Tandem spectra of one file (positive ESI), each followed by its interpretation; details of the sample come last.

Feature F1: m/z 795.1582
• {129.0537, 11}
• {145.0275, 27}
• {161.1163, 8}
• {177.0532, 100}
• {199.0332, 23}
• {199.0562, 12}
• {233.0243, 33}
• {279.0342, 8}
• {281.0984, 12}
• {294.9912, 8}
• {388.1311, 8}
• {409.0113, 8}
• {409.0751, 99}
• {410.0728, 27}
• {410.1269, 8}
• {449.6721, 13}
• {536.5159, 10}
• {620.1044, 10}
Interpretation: The ion is C32H36NaO22+. Likely class: Organooxygen compounds. Elutes at 1.5 min.
Peaks:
  281.0984 = C12H18NaO6+
  279.0342 = C9H11O10+
  199.0562 = C7H12NaO5+
  161.1163 = C8H17O3+
  145.0275 = C9H5O2+
  129.0537 = C6H9O3+

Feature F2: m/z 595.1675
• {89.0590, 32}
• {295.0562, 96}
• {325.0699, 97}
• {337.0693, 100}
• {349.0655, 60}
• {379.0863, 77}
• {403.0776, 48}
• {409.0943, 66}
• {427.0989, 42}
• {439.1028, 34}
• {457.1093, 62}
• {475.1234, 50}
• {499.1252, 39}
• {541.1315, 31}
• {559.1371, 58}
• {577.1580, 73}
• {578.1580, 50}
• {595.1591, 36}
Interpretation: The ion is C27H31O15+. Elutes at 1.8 min.
Peaks:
  595.1591 = C27H31O15+ (precursor)
  577.1580 = C27H29O14+ (loss of H2O)
  541.1315 = C27H25O12+ (loss of 3 H2O)
  499.1252 = C25H23O11+ (loss of C2H8O4)
  475.1234 = C23H23O11+
  457.1093 = C23H21O10+
  427.0989 = C22H19O9+
  409.0943 = C15H21O13+
  379.0863 = C14H19O12+
  337.0693 = C19H13O6+
  325.0699 = C18H13O6+
  89.0590 = C4H9O2+

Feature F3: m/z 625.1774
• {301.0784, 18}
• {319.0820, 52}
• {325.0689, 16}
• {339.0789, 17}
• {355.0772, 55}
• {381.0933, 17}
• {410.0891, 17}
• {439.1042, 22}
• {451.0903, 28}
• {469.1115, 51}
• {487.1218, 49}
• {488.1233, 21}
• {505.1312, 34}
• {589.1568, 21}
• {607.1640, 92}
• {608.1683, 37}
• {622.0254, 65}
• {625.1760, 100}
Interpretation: The ion is C28H33O16+. Elutes at 1.9 min.
Peaks:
  625.1760 = C28H33O16+ (precursor)
  607.1640 = C28H31O15+ (loss of H2O)
  589.1568 = C28H29O14+ (loss of 2 H2O)
  505.1312 = C24H25O12+
  487.1218 = C24H23O11+
  439.1042 = C16H23O14+
  381.0933 = C21H17O7+
  355.0772 = C19H15O7+
  325.0689 = C18H13O6+
  319.0820 = C16H15O7+

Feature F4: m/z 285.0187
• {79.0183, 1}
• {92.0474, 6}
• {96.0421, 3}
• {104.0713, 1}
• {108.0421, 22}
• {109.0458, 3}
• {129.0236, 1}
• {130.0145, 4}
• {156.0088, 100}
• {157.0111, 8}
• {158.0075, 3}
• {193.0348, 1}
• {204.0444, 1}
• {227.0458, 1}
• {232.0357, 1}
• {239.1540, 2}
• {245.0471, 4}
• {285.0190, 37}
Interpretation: Sulfachloropyridazine, Nc1ccc(S(=O)(=O)Nc2ccc(Cl)nn2)cc1; C10H9ClN4O2S, [M+H]+. No standard was run. Elutes at 2.2 min.
Structure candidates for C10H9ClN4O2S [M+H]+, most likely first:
  Sulfachloropyridazine, Nc1ccc(S(=O)(=O)Nc2ccc(Cl)nn2)cc1 (0.90)
  Sulfaclozine, Nc1ccc(S(=O)(=O)Nc2cncc(Cl)n2)cc1 (0.04)
  other (0.06)

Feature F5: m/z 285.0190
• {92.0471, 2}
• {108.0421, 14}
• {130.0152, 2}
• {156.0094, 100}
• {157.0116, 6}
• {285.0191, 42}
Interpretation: Sulfachloropyridazine, Nc1ccc(S(=O)(=O)Nc2ccc(Cl)nn2)cc1; C10H9ClN4O2S, [M+H]+. No standard was run. Likely class: Benzene and substituted derivatives. Elutes at 2.3 min.
Structure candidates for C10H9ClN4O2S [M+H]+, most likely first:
  Sulfachloropyridazine, Nc1ccc(S(=O)(=O)Nc2ccc(Cl)nn2)cc1 (0.91)
  Sulfaclozine, Nc1ccc(S(=O)(=O)Nc2cncc(Cl)n2)cc1 (0.04)
  other (0.05)

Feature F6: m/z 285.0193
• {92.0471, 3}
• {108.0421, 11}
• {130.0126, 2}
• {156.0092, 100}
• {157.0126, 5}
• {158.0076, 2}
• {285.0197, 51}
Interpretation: Sulfachloropyridazine, Nc1ccc(S(=O)(=O)Nc2ccc(Cl)nn2)cc1; C10H9ClN4O2S, [M+H]+. No standard was run. Likely class: Benzene and substituted derivatives. Elutes at 2.3 min.
Structure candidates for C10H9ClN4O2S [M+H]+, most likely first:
  Sulfachloropyridazine, Nc1ccc(S(=O)(=O)Nc2ccc(Cl)nn2)cc1 (0.91)
  Sulfaclozine, Nc1ccc(S(=O)(=O)Nc2cncc(Cl)n2)cc1 (0.04)
  other (0.05)

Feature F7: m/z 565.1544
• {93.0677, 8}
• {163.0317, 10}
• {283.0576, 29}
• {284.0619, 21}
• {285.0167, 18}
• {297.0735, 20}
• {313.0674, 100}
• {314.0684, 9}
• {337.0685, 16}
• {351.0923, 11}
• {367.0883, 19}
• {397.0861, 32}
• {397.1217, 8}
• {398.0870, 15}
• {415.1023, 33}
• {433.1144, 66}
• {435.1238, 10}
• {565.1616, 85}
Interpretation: [M+H]+ of C26H28O14; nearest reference O=c1c(-c2ccc(O)cc2)coc2c(C3OC(CO)C(O)C(OC4OCC(O)C(O)C4O)C3O)c(O)cc(O)c12, or a close isomer. Class: Isoflavonoids. Elutes at 2.3 min.
Peaks:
  433.1144 = C21H21O10+
  415.1023 = C21H19O9+
  351.0923 = C13H19O11+
  337.0685 = C19H13O6+
  313.0674 = C17H13O6+
  297.0735 = C17H13O5+
  283.0576 = C16H11O5+

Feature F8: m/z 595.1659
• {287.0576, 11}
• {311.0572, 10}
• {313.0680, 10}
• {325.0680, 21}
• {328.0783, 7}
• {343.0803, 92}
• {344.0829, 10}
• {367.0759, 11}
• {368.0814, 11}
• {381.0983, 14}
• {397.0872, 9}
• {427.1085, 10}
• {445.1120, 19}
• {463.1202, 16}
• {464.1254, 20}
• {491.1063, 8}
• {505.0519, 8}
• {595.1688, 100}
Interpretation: The ion is C27H31O15+. Elutes at 2.5 min.
Peaks:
  595.1688 = C27H31O15+ (precursor)
  463.1202 = C22H23O11+
  445.1120 = C22H21O10+
  427.1085 = C15H23O14+
  381.0983 = C21H17O7+
  343.0803 = C18H15O7+
  325.0680 = C18H13O6+
  313.0680 = C17H13O6+
  287.0576 = C8H15O11+

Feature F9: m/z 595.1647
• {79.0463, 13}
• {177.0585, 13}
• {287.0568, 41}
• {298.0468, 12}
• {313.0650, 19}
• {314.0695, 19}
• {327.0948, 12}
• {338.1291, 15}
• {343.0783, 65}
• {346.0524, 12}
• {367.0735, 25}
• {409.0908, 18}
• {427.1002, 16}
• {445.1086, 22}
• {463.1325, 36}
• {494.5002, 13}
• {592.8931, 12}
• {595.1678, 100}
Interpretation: The ion is C27H31O15+. Likely class: Flavonoids. Elutes at 2.5 min.
Peaks:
  595.1678 = C27H31O15+ (precursor)
  445.1086 = C22H21O10+
  427.1002 = C22H19O9+
  367.0735 = C9H19O15+
  343.0783 = C18H15O7+

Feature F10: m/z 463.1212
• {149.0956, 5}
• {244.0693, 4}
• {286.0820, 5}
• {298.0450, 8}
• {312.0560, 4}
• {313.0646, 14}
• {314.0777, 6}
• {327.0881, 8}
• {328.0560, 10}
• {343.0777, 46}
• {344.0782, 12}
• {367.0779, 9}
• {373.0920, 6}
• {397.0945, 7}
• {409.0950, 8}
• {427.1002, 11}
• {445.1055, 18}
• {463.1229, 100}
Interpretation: The ion is C22H23O11+. Likely class: Flavonoids. Elutes at 2.5 min.
Peaks:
  463.1229 = C22H23O11+ (precursor)
  427.1002 = C22H19O9+ (loss of 2 H2O)
  373.0920 = C19H17O8+ (loss of C3H6O3)
  367.0779 = C20H15O7+ (loss of C2H8O4)
  343.0777 = C18H15O7+
  327.0881 = C18H15O6+
  149.0956 = C10H13O+

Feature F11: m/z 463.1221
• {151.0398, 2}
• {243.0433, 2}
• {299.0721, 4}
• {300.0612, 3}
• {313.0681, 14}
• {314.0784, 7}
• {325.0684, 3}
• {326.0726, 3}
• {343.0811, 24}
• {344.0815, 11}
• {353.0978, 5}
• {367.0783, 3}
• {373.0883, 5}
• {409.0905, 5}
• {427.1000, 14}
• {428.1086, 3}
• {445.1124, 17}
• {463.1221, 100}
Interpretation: The ion is C22H23O11+. Likely class: Flavonoids. Elutes at 2.5 min.
Peaks:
  463.1221 = C22H23O11+ (precursor)
  445.1124 = C22H21O10+ (loss of H2O)
  427.1000 = C22H19O9+ (loss of 2 H2O)
  409.0905 = C22H17O8+ (loss of 3 H2O)
  373.0883 = C19H17O8+ (loss of C3H6O3)
  367.0783 = C20H15O7+ (loss of C2H8O4)
  343.0811 = C18H15O7+
  325.0684 = C18H13O6+
  313.0681 = C17H13O6+
  151.0398 = C8H7O3+

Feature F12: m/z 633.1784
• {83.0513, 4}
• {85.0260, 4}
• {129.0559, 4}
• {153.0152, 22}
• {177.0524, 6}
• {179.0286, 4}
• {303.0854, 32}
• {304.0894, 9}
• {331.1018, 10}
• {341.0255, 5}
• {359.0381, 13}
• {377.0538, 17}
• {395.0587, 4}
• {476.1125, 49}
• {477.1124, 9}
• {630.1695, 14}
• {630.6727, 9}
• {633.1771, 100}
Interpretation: Hesperidin, COc1ccc(C2CC(=O)c3c(O)cc(OC4OC(COC5OC(C)C(O)C(O)C5O)C(O)C(O)C4O)cc3O2)cc1O or a close isomer (C28H34O15, [M+Na]+). Likely class: Flavonoids. Elutes at 2.8 min.
Structure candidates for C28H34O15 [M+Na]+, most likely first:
  Hesperidin, COc1ccc(C2CC(=O)c3c(O)cc(OC4OC(COC5OC(C)C(O)C(O)C5O)C(O)C(O)C4O)cc3O2)cc1O (0.37)
  Clematin, COc1cc(C2CC(=O)c3c(O)cc(OC4OC(COC5OC(C)C(O)C(O)C5O)C(O)C(O)C4O)cc3O2)ccc1O (0.11)
  Neohesperidin, COc1ccc(C2CC(=O)c3c(O)cc(OC4OC(CO)C(O)C(O)C4OC4OC(C)C(O)C(O)C4O)cc3O2)cc1O (0.07)
  COc1cc(C2CC(=O)c3c(O)cc(OC4OC(CO)C(O)C(O)C4OC4OC(C)C(O)C(O)C4O)cc3O2)ccc1O (0.05)
  COc1ccc(C2CC(=O)c3c(O)cc(OC4OC(C(O)C5OC(C)C(O)C(O)C5O)C(O)C(O)C4O)cc3O2)cc1O (0.03)
  other (0.37)
Peaks:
  633.1771 = C28H34NaO15+ (precursor)
  177.0524 = C8H10NaO3+
  153.0152 = C5H6NaO4+
  85.0260 = C2H6NaO2+

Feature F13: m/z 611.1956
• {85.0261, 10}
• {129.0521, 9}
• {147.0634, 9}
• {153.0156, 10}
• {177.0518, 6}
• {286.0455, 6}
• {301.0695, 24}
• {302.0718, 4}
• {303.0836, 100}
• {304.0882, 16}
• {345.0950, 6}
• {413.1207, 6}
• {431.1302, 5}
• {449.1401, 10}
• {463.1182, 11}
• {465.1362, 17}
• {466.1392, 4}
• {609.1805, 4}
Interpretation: Tentative: Hesperidin (C28H34O15, [M+H]+), COc1ccc(C2CC(=O)c3c(O)cc(OC4OC(COC5OC(C)C(O)C(O)C5O)C(O)C(O)C4O)cc3O2)cc1O, or a close isomer. The isomer Neohesperidin (COc1ccc(C2CC(=O)c3c(O)cc(OC4OC(CO)C(O)C(O)C4OC4OC(C)C(O)C(O)C4O)cc3O2)cc1O) fits about as well. Elutes at 2.8 min.
Peaks:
  465.1362 = C22H25O11+
  449.1401 = C22H25O10+
  431.1302 = C22H23O9+
  413.1207 = C22H21O8+
  345.0950 = C18H17O7+
  303.0836 = C16H15O6+
  301.0695 = C16H13O6+
  147.0634 = C6H11O4+

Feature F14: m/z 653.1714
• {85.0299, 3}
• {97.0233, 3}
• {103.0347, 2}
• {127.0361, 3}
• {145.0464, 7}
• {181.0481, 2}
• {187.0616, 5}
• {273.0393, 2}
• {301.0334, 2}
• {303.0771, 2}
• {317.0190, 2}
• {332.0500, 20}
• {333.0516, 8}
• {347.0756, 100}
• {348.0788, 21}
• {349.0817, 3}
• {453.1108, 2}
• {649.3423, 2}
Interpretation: The ion is C29H33O17+. Elutes at 2.9 min.
Peaks:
  347.0756 = C17H15O8+

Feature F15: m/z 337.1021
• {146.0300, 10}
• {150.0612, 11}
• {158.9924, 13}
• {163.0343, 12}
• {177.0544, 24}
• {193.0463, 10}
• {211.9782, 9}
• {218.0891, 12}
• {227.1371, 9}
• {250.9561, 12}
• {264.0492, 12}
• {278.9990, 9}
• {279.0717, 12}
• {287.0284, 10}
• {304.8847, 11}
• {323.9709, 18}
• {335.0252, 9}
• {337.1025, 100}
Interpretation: Unknown. Elutes at 3.5 min.

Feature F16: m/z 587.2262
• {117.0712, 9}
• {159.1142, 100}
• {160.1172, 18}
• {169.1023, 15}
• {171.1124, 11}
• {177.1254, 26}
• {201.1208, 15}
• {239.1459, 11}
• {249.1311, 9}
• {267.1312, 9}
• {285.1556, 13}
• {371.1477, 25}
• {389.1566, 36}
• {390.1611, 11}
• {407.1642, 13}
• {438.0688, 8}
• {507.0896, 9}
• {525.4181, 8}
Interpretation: Not annotated. Elutes at 4.1 min.

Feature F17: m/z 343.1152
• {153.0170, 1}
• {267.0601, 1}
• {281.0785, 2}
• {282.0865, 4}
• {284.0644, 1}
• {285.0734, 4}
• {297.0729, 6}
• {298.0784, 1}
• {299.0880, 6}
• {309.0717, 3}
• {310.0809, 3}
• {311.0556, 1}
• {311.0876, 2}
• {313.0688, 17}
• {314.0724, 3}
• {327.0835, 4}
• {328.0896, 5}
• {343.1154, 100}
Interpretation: Scutellarein tetramethyl ether, C19H18O6, [M+H]+, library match (level 2). SMILES O=c1cc(-c2ccc(OC)cc2)oc2cc(OC)c(OC)c(OC)c12. Elutes at 5.3 min.
Peaks:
  343.1154 = C19H19O6+ (precursor)
  327.0835 = C18H15O6+ (loss of CH4)
  313.0688 = C17H13O6+ (loss of C2H6)
  299.0880 = C17H15O5+ (loss of C2H4O)
  297.0729 = C17H13O5+ (loss of C2H6O)
  285.0734 = C16H13O5+ (loss of C3H6O)
  281.0785 = C17H13O4+ (loss of C2H6O2)
  153.0170 = C7H5O4+

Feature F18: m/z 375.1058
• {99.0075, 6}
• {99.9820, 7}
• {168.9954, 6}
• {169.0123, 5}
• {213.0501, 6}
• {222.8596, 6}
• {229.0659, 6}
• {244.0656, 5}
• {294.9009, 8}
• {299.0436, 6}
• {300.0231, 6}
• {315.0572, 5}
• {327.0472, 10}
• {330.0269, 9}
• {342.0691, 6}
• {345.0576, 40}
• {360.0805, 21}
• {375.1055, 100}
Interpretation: The ion is C19H19O8+. Likely class: Flavonoids. May be an in-source fragment. Elutes at 5.3 min.
Peaks:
  375.1055 = C19H19O8+ (precursor)
  345.0576 = C17H13O8+ (loss of C2H6)
  327.0472 = C17H11O7+ (loss of C2H8O)
  229.0659 = C17H9O+
  169.0123 = C7H5O5+
  99.0075 = C4H3O3+

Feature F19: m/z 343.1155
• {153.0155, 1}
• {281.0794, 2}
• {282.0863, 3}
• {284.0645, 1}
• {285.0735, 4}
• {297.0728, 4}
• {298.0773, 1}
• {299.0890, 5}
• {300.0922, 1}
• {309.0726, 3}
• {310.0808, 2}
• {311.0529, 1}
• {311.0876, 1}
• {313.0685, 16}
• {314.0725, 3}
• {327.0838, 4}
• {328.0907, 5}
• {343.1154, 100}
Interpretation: Putatively Scutellarein tetramethyl ether (C19H18O6, [M+H]+): COc1ccc(-c2cc(=O)c3c(OC)c(OC)c(OC)cc3o2)cc1. Compound class: Phenylpropanoids and polyketides / Flavonoids. Elutes at 5.3 min.
Peaks:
  343.1154 = C19H19O6+ (precursor)
  327.0838 = C18H15O6+ (loss of CH4)
  313.0685 = C17H13O6+ (loss of C2H6)
  309.0726 = C18H13O5+ (loss of CH6O)
  299.0890 = C17H15O5+ (loss of C2H4O)
  297.0728 = C17H13O5+ (loss of C2H6O)
  285.0735 = C16H13O5+ (loss of C3H6O)
  281.0794 = C17H13O4+ (loss of C2H6O2)

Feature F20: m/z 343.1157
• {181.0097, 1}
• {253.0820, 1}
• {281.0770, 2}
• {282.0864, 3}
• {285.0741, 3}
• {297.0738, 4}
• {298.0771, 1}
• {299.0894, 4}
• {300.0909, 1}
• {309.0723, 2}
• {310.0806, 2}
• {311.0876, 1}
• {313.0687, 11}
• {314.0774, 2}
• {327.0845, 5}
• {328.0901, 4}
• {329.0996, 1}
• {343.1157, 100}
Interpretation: Tentative: Scutellarein tetramethyl ether (C19H18O6, [M+H]+), COc1ccc(-c2cc(=O)c3c(OC)c(OC)c(OC)cc3o2)cc1, or a close isomer. Alternative with the same formula: 7,3',4',5'-tetramethoxyflavone (COc1ccc2c(=O)cc(-c3cc(OC)c(OC)c(OC)c3)oc2c1). Elutes at 5.3 min.
Peaks:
  343.1157 = C19H19O6+ (precursor)
  327.0845 = C18H15O6+ (loss of CH4)
  313.0687 = C17H13O6+ (loss of C2H6)
  309.0723 = C18H13O5+ (loss of CH6O)
  299.0894 = C17H15O5+ (loss of C2H4O)
  297.0738 = C17H13O5+ (loss of C2H6O)
  285.0741 = C16H13O5+ (loss of C3H6O)

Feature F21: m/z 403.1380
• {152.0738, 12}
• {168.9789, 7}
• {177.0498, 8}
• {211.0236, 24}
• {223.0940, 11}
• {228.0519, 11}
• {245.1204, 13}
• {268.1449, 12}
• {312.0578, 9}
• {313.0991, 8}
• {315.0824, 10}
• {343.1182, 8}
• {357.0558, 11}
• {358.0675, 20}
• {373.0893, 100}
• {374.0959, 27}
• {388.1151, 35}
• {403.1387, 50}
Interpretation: Likely formula C21H22O8 ([M+H]+, ion C21H23O8+). Likely class: Flavonoids. Elutes at 5.3 min.
Structure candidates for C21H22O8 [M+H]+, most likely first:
  Nobiletin, COc1ccc(-c2cc(=O)c3c(OC)c(OC)c(OC)c(OC)c3o2)cc1OC (0.10)
  COc1ccc(OC)c(-c2cc(=O)c3c(OC)c(OC)c(OC)c(OC)c3o2)c1 (0.07)
  other (0.83)
Peaks:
  403.1387 = C21H23O8+ (precursor)
  373.0893 = C19H17O8+ (loss of C2H6)
  343.1182 = C19H19O6+ (loss of C2H4O2)
  223.0940 = C12H15O4+
  211.0236 = C9H7O6+

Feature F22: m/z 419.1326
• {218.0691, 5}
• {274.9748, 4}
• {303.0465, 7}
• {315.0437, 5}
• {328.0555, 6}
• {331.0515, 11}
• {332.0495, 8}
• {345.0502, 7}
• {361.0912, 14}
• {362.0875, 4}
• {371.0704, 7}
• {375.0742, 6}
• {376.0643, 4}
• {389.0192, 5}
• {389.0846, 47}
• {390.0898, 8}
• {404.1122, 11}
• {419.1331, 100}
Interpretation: Likely formula C21H22O9 ([M+H]+, ion C21H23O9+). Likely class: Flavonoids. Elutes at 5.7 min.
Peaks:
  419.1331 = C21H23O9+ (precursor)
  389.0846 = C19H17O9+ (loss of C2H6)
  361.0912 = C18H17O8+ (loss of C3H6O)
  303.0465 = C15H11O7+

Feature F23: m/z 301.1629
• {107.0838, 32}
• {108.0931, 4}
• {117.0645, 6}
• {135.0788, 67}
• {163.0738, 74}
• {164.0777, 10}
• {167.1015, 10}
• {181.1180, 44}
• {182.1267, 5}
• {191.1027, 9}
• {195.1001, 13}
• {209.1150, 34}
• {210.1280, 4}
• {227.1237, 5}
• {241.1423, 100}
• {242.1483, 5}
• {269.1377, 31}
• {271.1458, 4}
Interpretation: Likely formula C15H24O6 ([M+H]+, ion C15H25O6+). Elutes at 5.7 min.
Peaks:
  269.1377 = C14H21O5+ (loss of CH4O)
  241.1423 = C13H21O4+ (loss of C2H4O2)
  209.1150 = C12H17O3+ (loss of C3H8O3)
  195.1001 = C11H15O3+
  163.0738 = C10H11O2+
  135.0788 = C9H11O+

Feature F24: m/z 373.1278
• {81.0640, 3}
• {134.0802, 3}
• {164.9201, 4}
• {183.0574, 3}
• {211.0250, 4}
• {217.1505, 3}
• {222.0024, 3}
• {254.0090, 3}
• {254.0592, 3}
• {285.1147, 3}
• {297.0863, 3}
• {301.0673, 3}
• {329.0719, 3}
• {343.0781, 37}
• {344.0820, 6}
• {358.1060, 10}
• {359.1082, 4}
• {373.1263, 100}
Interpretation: Likely formula C20H20O7 ([M+H]+, ion C20H21O7+). Likely class: Flavonoids. Elutes at 5.7 min.
Structure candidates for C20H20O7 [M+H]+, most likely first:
  Tangeritin, COc1ccc(-c2cc(=O)c3c(OC)c(OC)c(OC)c(OC)c3o2)cc1 (0.26)
  Auranetin, COc1ccc(-c2oc3c(OC)c(OC)c(OC)cc3c(=O)c2OC)cc1 (0.03)
  other (0.71)
Peaks:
  373.1263 = C20H21O7+ (precursor)
  343.0781 = C18H15O7+ (loss of C2H6)
  301.0673 = C16H13O6+ (loss of C4H8O)

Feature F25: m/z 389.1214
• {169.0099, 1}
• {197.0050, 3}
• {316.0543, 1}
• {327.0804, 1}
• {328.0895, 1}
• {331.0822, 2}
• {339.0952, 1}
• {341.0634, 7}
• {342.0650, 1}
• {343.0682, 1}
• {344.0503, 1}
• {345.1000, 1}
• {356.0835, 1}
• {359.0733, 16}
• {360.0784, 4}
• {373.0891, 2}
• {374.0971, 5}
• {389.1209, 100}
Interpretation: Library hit: 5-Demethylnobiletin; C20H20O8; [M+H]+; COc1ccc(-c2cc(=O)c3c(O)c(OC)c(OC)c(OC)c3o2)cc1OC. Elutes at 6.0 min.
Peaks:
  389.1209 = C20H21O8+ (precursor)
  373.0891 = C19H17O8+ (loss of CH4)
  359.0733 = C18H15O8+ (loss of C2H6)
  341.0634 = C18H13O7+ (loss of C2H8O)
  331.0822 = C17H15O7+ (loss of C3H6O)

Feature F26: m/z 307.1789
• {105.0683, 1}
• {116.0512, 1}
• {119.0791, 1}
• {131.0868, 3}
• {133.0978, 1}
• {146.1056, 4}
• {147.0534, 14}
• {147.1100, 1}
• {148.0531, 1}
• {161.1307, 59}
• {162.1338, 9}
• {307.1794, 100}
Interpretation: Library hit: Fenazaquin; C20H22N2O; [M+H]+; CC(C)(C)c1ccc(CCOc2ncnc3ccccc23)cc1. Compound class: Organoheterocyclic compounds > Diazanaphthalenes. Elutes at 8.3 min.
Peaks:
  307.1794 = C20H23N2O+ (precursor)
  161.1307 = C12H17+ (*CCc1ccc(C(C)(C)C)cc1)
  105.0683 = C8H9+

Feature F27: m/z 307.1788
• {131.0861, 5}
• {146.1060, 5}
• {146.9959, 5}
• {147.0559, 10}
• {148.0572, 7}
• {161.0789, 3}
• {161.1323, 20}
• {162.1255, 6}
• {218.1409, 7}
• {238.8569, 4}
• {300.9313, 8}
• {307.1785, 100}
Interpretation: The ion is C20H23N2O+. Likely class: Diazanaphthalenes. Elutes at 8.3 min.
Peaks:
  307.1785 = C20H23N2O+ (precursor)
  161.1323 = C12H17+
  147.0559 = C8H7N2O+
  131.0861 = C10H11+

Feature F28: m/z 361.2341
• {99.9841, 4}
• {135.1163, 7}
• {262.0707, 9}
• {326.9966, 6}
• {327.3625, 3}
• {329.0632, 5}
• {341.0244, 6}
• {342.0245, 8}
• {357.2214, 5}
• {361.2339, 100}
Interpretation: No annotation. Elutes at 8.8 min.

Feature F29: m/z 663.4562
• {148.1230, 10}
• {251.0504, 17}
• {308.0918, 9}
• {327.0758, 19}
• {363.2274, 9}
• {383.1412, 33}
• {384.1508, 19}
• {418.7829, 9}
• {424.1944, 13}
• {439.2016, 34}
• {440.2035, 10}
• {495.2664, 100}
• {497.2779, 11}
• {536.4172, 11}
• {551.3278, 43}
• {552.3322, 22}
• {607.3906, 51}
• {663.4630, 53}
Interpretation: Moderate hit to Tris(2,4-di-tert-butylphenyl)phosphate, CC(C)(C)c1ccc(OP(=O)(Oc2ccc(C(C)(C)C)cc2C(C)(C)C)Oc2ccc(C(C)(C)C)cc2C(C)(C)C)c(C(C)(C)C)c1; C42H63O4P as [M+H]+. The formula is firmer than the structure. Class: Organic acids and derivatives > Organic phosphoric acids and derivatives. Elutes at 11.4 min.
Peaks:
  607.3906 = C38H56O4P+ (loss of C4H8)
  551.3278 = C34H48O4P+
  497.2779 = C30H42O4P+
  495.2664 = C30H40O4P+
  439.2016 = C26H32O4P+
  383.1412 = C22H24O4P+
  327.0758 = C18H16O4P+

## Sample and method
Species: Citrus sinensis
Acquired on: maXis 4G
Preparation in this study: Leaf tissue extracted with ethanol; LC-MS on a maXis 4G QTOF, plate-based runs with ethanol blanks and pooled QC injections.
Extract: ethanol
Strain: Valencia orange
Material: leaf
Study: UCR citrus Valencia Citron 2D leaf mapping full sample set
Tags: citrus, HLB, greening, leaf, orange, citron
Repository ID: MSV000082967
